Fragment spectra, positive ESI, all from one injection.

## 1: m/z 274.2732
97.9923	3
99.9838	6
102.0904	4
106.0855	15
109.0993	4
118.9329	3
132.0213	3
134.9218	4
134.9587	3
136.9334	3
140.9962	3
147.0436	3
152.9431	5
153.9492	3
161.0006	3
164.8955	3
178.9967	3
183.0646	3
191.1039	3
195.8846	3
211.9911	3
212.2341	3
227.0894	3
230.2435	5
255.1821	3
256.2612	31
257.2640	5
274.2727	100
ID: Ion formula C16H36NO2+; adduct and structure open. RT 4.2 min.
Assigned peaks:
  274.2727 C16H36NO2+ precursor
  256.2612 C16H34NO+ (loss of H2O)
  106.0855 C4H12NO2+
  102.0904 C5H12NO+
Chance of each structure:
  Palmitic acid, CCCCCCCCCCCCCCCC(=O)O as [M+NH4]+ 0.21
  Lauryldiethanolamine, CCCCCCCCCCCCN(CCO)CCO as [M+H]+ 0.06
  not listed 0.73

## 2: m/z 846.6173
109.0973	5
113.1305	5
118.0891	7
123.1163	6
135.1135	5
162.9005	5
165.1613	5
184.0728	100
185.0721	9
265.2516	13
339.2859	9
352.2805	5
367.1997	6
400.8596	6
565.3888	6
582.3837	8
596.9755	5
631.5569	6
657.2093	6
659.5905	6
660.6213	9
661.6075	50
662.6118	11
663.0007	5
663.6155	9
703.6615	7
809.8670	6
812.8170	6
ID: [M+H]+ of PS 40:1, C46H88NO10P (rule-based lipid annotation). RT 9.8 min.
Assigned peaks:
  367.1997 C20H32O4P+
  339.2859 C21H39O3+
  265.2516 C18H33O+
  123.1163 C9H15+

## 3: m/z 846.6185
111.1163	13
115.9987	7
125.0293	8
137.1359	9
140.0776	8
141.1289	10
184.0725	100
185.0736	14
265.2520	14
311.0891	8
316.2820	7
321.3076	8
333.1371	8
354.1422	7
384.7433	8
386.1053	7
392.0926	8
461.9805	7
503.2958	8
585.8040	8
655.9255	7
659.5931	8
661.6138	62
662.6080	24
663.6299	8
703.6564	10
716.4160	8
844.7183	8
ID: Lipid: PS 40:1 (C46H88NO10P, [M+H]+). RT 9.9 min.
Assigned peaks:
  663.6299 C43H83O4+
  662.6080 C42H80NO4+
  661.6138 C43H81O4+
  659.5931 C43H79O4+
  503.2958 C22H48O10P+
  316.2820 C18H38NO3+
  265.2520 C18H33O+
  115.9987 C3H2NO4+
  111.1163 C8H15+

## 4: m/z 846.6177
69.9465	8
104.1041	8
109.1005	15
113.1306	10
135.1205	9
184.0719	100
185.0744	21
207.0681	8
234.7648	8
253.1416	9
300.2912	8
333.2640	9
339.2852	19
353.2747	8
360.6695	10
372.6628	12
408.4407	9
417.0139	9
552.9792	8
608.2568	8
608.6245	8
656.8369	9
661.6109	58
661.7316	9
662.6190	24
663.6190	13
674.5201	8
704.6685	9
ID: phosphatidylserine; PS 40:1; C46H88NO10P; [M+H]+. RT 10.0 min.
Assigned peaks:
  662.6190 C39H85NO4P+
  661.6109 C43H81O4+
  333.2640 C18H37O5+
  300.2912 C18H38NO2+
  253.1416 C14H21O4+
  109.1005 C8H13+

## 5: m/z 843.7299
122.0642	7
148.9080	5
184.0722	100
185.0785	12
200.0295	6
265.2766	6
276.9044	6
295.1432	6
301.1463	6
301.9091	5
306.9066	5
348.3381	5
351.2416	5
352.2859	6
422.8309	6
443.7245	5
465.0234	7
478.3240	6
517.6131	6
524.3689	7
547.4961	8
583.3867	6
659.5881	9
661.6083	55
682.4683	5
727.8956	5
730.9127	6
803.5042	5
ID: SM 44:1;O2, C49H99N2O6P, [M+H]+; sphingomyelin by its class-specific fragments. RT 10.1 min.
Assigned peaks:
  478.3240 C24H49NO6P+
  200.0295 C4H11NO6P+
  184.0722 C5H15NO4P+

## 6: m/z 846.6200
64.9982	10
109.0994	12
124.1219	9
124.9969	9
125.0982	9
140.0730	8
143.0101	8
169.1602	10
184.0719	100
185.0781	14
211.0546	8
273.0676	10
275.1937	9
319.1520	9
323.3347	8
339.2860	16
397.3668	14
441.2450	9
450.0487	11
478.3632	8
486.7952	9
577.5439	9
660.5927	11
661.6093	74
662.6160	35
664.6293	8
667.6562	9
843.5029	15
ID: Lipid: PS 40:1 (C46H88NO10P, [M+H]+). RT 10.1 min.
Assigned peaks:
  667.6562 C43H87O4+
  662.6160 C39H85NO4P+
  661.6093 C43H81O4+
  660.5927 C42H78NO4+
  478.3632 C25H53NO5P+
  397.3668 C25H49O3+
  339.2860 C21H39O3+
  143.0101 C2H8O5P+

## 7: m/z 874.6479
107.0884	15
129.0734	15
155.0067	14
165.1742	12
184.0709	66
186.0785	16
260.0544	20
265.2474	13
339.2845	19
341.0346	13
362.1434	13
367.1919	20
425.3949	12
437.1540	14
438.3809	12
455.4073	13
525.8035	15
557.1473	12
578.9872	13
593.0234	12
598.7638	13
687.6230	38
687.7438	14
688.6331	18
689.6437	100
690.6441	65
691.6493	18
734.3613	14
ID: PS 42:1, C48H92NO10P, [M+H]+; phosphatidylserine by its class-specific fragments. RT 10.3 min.
Assigned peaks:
  689.6437 C45H85O4+
  688.6331 C41H87NO4P+
  455.4073 C28H55O4+
  425.3949 C27H53O3+

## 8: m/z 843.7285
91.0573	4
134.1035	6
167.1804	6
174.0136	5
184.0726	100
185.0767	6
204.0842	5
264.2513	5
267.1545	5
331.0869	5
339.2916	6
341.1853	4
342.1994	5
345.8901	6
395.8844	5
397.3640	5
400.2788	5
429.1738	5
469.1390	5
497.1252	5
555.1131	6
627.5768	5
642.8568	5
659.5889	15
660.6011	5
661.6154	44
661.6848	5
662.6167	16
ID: Level 3: SM 44:1;O2 | C49H99N2O6P | [M+H]+. RT 10.3 min.
Assigned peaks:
  661.6848 C45H89O2+
  660.6011 C39H83NO4P+
  400.2788 C18H43NO6P+
  397.3640 C25H49O3+
  184.0726 C5H15NO4P+

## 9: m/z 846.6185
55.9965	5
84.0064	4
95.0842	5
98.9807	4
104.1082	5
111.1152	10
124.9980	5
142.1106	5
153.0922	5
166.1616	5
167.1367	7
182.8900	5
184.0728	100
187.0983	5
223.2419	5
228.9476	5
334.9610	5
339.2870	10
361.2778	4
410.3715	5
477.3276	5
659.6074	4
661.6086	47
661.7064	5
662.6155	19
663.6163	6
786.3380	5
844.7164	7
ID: Level 3: PS 40:1 | C46H88NO10P | [M+H]+. RT 10.8 min.
Assigned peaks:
  662.6155 C39H85NO4P+
  661.6086 C43H81O4+
  659.6074 C40H84O4P+
  339.2870 C21H39O3+
  223.2419 C16H31+
  111.1152 C8H15+
  95.0842 C7H11+

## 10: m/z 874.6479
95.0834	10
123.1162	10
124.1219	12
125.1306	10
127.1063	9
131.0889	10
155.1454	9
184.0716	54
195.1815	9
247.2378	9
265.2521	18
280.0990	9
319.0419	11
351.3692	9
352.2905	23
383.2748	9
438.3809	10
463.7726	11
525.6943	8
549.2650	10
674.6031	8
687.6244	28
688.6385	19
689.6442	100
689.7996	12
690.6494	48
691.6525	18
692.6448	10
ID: phosphatidylserine; PS 42:1; C48H92NO10P; [M+H]+. RT 10.9 min.
Assigned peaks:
  689.6442 C45H85O4+
  687.6244 C45H83O4+
  265.2521 C18H33O+
  123.1162 C9H15+

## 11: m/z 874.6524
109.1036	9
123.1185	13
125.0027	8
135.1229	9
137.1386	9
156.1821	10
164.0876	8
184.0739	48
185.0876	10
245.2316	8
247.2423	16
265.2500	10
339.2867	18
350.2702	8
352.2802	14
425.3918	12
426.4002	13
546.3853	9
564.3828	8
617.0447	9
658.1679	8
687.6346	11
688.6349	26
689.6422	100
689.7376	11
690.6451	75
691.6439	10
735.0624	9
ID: Fragments are those of a phosphatidylserine. Mass fits PS 42:1, C48H92NO10P, as [M+H]+. RT 11.4 min.
Assigned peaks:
  690.6451 C41H89NO4P+
  689.6422 C45H85O4+
  688.6349 C41H87NO4P+
  350.2702 C21H36NO3+
  339.2867 C21H39O3+
  265.2500 C18H33O+
  247.2423 C18H31+

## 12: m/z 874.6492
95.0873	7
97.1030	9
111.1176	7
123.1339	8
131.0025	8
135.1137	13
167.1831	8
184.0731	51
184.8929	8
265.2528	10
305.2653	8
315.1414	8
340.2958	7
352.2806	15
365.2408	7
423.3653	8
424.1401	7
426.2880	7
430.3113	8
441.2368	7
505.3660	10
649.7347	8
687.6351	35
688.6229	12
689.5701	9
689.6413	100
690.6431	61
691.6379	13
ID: Lipid: PS 42:1 (C48H92NO10P, [M+H]+). RT 11.4 min.
Assigned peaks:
  691.6379 C41H88O5P+
  689.6413 C45H85O4+
  689.5701 C43H77O6+
  688.6229 C44H82NO4+
  505.3660 C27H54O6P+
  441.2368 C23H38O6P+
  430.3113 C30H40NO+
  352.2806 C21H38NO3+
  315.1414 C15H23O7+
  305.2653 C17H37O4+
  265.2528 C18H33O+
  111.1176 C8H15+

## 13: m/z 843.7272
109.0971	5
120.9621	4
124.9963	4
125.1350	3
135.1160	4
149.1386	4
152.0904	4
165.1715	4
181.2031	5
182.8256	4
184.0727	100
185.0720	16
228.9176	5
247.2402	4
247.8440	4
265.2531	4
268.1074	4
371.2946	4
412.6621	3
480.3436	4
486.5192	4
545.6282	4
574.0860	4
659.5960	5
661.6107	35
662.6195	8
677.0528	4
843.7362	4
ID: Level 3: SM 44:1;O2 | C49H99N2O6P | [M+H]+. RT 11.4 min.
Assigned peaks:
  843.7362 C49H100N2O6P+ precursor
  480.3436 C24H51NO6P+
  268.1074 C13H19NO3P+
  184.0727 C5H15NO4P+
  135.1160 C10H15+

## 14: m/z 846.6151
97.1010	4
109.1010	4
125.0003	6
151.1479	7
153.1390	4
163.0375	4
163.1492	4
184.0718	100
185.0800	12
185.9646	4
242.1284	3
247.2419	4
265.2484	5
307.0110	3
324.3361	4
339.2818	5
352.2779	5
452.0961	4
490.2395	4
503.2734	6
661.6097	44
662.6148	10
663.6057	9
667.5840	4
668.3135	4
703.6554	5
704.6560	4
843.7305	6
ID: Lipid: PS 40:1 (C46H88NO10P, [M+H]+). RT 11.5 min.
Assigned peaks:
  704.6560 C45H86NO4+
  663.6057 C39H84O5P+
  661.6097 C43H81O4+
  503.2734 C25H44O8P+
  185.0800 C9H13O4+
  163.0375 C9H7O3+
  151.1479 C11H19+
  109.1010 C8H13+

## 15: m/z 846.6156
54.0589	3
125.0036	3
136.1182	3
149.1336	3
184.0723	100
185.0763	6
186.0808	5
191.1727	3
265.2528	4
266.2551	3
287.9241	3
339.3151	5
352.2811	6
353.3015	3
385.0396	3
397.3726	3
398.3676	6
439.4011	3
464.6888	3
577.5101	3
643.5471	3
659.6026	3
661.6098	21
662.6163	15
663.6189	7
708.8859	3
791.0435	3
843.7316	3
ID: Likely formula C46H88NO10P ([M+H]+, ion C46H89NO10P+). Likely class: Glycerophospholipids. RT 11.6 min.
Assigned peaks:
  662.6163 C39H85NO4P+
  661.6098 C43H81O4+
  352.2811 C21H38NO3+
  184.0723 C5H15NO4P+

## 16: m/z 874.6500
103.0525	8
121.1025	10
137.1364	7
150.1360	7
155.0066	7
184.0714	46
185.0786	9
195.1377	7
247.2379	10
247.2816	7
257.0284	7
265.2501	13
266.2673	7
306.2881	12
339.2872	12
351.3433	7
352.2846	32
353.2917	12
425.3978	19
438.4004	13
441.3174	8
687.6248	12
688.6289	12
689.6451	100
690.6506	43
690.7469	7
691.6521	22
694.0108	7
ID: phosphatidylserine; PS 42:1; C48H92NO10P; [M+H]+. RT 11.9 min.
Assigned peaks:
  689.6451 C45H85O4+
  687.6248 C45H83O4+
  425.3978 C27H53O3+
  352.2846 C21H38NO3+
  339.2872 C21H39O3+
  265.2501 C18H33O+
  195.1377 C12H19O2+

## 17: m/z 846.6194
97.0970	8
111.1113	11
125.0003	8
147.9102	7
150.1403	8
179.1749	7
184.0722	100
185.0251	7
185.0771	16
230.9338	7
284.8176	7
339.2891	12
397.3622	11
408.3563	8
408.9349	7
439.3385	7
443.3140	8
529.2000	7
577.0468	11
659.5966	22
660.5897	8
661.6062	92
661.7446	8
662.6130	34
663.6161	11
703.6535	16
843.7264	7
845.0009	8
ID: PS 40:1, C46H88NO10P, [M+H]+; phosphatidylserine by its class-specific fragments. Only the total of carbons and double bonds is known. RT 12.0 min.
Assigned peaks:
  660.5897 C42H78NO4+
  659.5966 C43H79O4+
  439.3385 C26H47O5+
  408.3563 C22H51NO3P+
  339.2891 C21H39O3+

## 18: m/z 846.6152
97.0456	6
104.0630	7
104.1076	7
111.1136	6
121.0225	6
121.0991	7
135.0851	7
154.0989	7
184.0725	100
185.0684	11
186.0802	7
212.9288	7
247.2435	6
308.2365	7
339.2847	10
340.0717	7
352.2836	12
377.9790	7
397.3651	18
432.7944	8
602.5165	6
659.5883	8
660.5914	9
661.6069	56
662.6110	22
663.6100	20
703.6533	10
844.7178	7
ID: phosphatidylserine; PS 40:1; C46H88NO10P; [M+H]+. RT 12.1 min.
Assigned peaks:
  660.5914 C42H78NO4+
  397.3651 C25H49O3+
  352.2836 C21H38NO3+
  247.2435 C18H31+

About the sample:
Mass spectrometer: maXis
Run type: blank
Method: organic extract, maXis
Study: Human dataset
